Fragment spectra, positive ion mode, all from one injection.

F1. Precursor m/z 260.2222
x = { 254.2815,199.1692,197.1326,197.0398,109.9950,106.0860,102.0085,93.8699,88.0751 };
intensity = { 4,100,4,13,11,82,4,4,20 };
Likely formula C14H29NO3 ([M+H]+, ion C14H30NO3+). Likely class: Fatty Acyls. Estimated probability 0.93. tR 3.4 min.
Peak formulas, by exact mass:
- 199.1692 C12H23O2+
- 106.0860 C4H12NO2+
- 88.0751 C4H10NO+
Chance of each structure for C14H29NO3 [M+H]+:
- 32% N,N-bis(2-hydroxyethyl)decanamide, CCCCCCCCCC(=O)N(CCO)CCO
- 68% none of these

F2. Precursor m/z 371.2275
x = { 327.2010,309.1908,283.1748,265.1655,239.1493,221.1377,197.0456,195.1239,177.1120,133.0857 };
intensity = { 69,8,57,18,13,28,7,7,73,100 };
Composition C16H35O9+; not identified further. Likely class: Organooxygen compounds. Estimated probability 0.99. tR 3.9 min.
Peak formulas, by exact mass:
- 327.2010 C14H31O8+
- 309.1908 C14H29O7+
- 283.1748 C12H27O7+
- 239.1493 C10H23O6+
- 221.1377 C10H21O5+
- 177.1120 C8H17O4+
- 133.0857 C6H13O3+

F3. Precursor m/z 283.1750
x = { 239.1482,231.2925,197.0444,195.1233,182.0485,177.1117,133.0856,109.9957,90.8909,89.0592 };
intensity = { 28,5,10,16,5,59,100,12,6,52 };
[M+H]+ of C12H26O7. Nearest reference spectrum Hexaethylene glycol, O(CCOCCO)CCOCCOCCOCCO; the fit is partial, so an isomer is as likely. (Organooxygen compounds). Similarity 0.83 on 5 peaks. tR 4.0 min.
Peak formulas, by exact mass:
- 239.1482 C10H23O6+
- 195.1233 C8H19O5+
- 177.1117 C8H17O4+
- 133.0856 C6H13O3+
- 89.0592 C4H9O2+

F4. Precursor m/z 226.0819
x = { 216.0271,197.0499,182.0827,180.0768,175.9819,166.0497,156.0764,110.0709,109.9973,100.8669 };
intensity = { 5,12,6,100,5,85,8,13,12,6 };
Likely formula C9H11N3O4 ([M+H]+, ion C9H12N3O4+). Likely class: Carboxylic acids and derivatives. Estimated probability 0.98. tR 5.6 min.
Peak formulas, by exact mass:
- 180.0768 C8H10N3O2+
- 166.0497 C8H8NO3+
- 156.0764 C6H10N3O2+
- 110.0709 C5H8N3+
- 109.9973 C3N3O2+
Chance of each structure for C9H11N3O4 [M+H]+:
- 12% 3-(1H-imidazol-5-yl)-2-(2-oxopropanoylamino)propanoic acid, CC(=O)C(=O)NC(Cc1cnc[nH]1)C(=O)O (in silico)
- 5% O=CCC(=O)NC(Cc1cnc[nH]1)C(=O)O (in silico)
- 83% none of these

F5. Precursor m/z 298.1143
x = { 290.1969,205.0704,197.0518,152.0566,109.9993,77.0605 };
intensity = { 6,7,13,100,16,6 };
Composition C11H16N5O5+; not identified further. Estimated probability 0.94. tR 7.0 min.
Peak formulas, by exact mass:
- 205.0704 C9H9N4O2+
- 152.0566 C5H6N5O+
- 77.0605 C3H9O2+

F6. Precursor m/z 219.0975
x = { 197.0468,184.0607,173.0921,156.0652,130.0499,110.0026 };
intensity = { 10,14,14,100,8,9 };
Likely formula C8H14N2O5 ([M+H]+, ion C8H15N2O5+). Likely class: Carboxylic acids and derivatives. Estimated probability 0.96. tR 10.4 min.
Peak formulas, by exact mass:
- 184.0607 C8H10NO4+
- 173.0921 C7H13N2O3+
- 156.0652 C7H10NO3+
- 130.0499 C5H8NO3+

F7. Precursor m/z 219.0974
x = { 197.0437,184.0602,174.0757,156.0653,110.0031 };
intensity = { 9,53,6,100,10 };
Likely formula C8H14N2O5 ([M+H]+, ion C8H15N2O5+). Likely class: Carboxylic acids and derivatives. Estimated probability 0.97. tR 11.1 min.
Peak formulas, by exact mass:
- 184.0602 C8H10NO4+
- 174.0757 C7H12NO4+
- 156.0653 C7H10NO3+

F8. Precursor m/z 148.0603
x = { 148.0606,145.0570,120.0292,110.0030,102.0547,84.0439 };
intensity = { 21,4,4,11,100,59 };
Likely formula C5H9NO4 ([M+H]+, ion C5H10NO4+). Likely class: Carboxylic acids and derivatives. Estimated probability 0.98. tR 11.9 min.
Peak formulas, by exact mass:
- 148.0606 C5H10NO4+ precursor
- 120.0292 C3H6NO4+
- 102.0547 C4H8NO2+
- 84.0439 C4H6NO+
Chance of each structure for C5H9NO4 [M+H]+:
- 30% glutamic acid, NC(CCC(=O)O)C(=O)O
- 9% threo-beta-Methylaspartic acid, CC(C(=O)O)C(N)C(=O)O
- 6% 4-Hydroxyglutamate semialdehyde, NC(CC(O)C=O)C(=O)O
- 55% none of these

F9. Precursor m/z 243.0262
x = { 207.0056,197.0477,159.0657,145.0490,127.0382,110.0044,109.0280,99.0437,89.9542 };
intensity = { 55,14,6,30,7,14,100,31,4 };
Composition C6H12O8P+; not identified further. Estimated probability 0.96. tR 13.4 min.
Peak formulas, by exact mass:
- 207.0056 C6H8O6P+
- 145.0490 C6H9O4+
- 127.0382 C6H7O3+
- 109.0280 C6H5O2+
- 99.0437 C5H7O2+

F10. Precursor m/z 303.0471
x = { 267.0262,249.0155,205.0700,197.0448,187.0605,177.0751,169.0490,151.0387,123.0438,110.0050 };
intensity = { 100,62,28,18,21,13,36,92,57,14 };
Likely formula C8H15O10P ([M+H]+, ion C8H16O10P+). Estimated probability 0.95. tR 13.9 min.
Peak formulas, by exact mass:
- 267.0262 C8H12O8P+
- 249.0155 C8H10O7P+
- 205.0700 C8H13O6+
- 177.0751 C7H13O5+
- 151.0387 C8H7O3+
- 123.0438 C7H7O2+
Chance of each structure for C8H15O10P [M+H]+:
- 9% O=C(O)CC1OC(COP(=O)(O)O)C(O)C(O)C1O
- 4% O=C(O)C(=O)CC(O)CC(O)C(O)COP(=O)(O)O (in silico)
- 87% none of these

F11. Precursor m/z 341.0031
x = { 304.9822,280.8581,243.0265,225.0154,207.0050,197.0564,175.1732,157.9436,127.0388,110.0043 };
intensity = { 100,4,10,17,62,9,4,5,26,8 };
Likely formula C6H14O12P2 ([M+H]+, ion C6H15O12P2+). Likely class: Organooxygen compounds. Estimated probability 0.97. tR 15.8 min.
Peak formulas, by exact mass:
- 304.9822 C6H11O10P2+
- 243.0265 C6H12O8P+
- 127.0388 C6H7O3+
Chance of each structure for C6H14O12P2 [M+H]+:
- 38% Fosfructose, O=P(O)(O)OCC1OC(O)(COP(=O)(O)O)C(O)C1O
- 14% 1,6-di-O-phosphono-fructose, O=C(COP(=O)(O)O)C(O)C(O)C(O)COP(=O)(O)O
- 9% O=P(O)(O)OCC1OC(O)C(O)C(OP(=O)(O)O)C1O
- 8% glucose 1,6-bisphosphate, O=CC(OP(=O)(O)O)C(O)C(O)C(O)COP(=O)(O)O
- 6% O=P(O)(O)OCC1OC(O)(CO)C(OP(=O)(O)O)C1O
- 25% none of these

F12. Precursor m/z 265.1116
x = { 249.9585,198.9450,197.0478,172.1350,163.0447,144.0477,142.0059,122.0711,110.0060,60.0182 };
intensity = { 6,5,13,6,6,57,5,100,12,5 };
Composition C12H17N4OS+; not identified further. Likely class: Diazines. Estimated probability 0.95. tR 23.0 min.
Peak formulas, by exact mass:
- 144.0477 C6H10NOS+
- 142.0059 C4H4N3OS+
- 122.0711 C6H8N3+
- 110.0060 C5H4NS+

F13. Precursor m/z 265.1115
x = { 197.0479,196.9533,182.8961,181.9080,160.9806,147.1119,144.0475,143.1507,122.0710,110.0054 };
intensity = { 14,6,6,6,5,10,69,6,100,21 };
Composition C12H17N4OS+; not identified further. Likely class: Diazines. Estimated probability 1.00. tR 23.4 min.
Peak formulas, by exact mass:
- 144.0475 C6H10NOS+
- 122.0710 C6H8N3+
- 110.0054 C5H4NS+

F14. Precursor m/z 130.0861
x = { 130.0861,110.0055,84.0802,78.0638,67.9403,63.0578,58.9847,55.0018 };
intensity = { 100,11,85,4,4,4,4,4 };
Likely formula C6H11NO2 ([M+H]+, ion C6H12NO2+). Estimated probability 0.98. tR 23.6 min.
Peak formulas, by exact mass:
- 130.0861 C6H12NO2+ precursor
- 84.0802 C5H10N+

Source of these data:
Organism: Schizosaccharomyces pombe
Mass spectrometer: LTQ Orbitrap Classic (Thermo Scientific)
Preparation in this study: Cell extracts analysed by HILIC (ZIC-pHILIC 150x2.1 mm, 5 um) on an LTQ Orbitrap with electrospray, positive mode, m/z 100-1000.
Material: cell extract
Title: MetaboLights MTBLS316 - GNPS Specific biomarkers for stochastic division patterns and starvation-induced quiescence under limited glucose levels in fission yeast
Tags: Schizosaccharomyces pombe
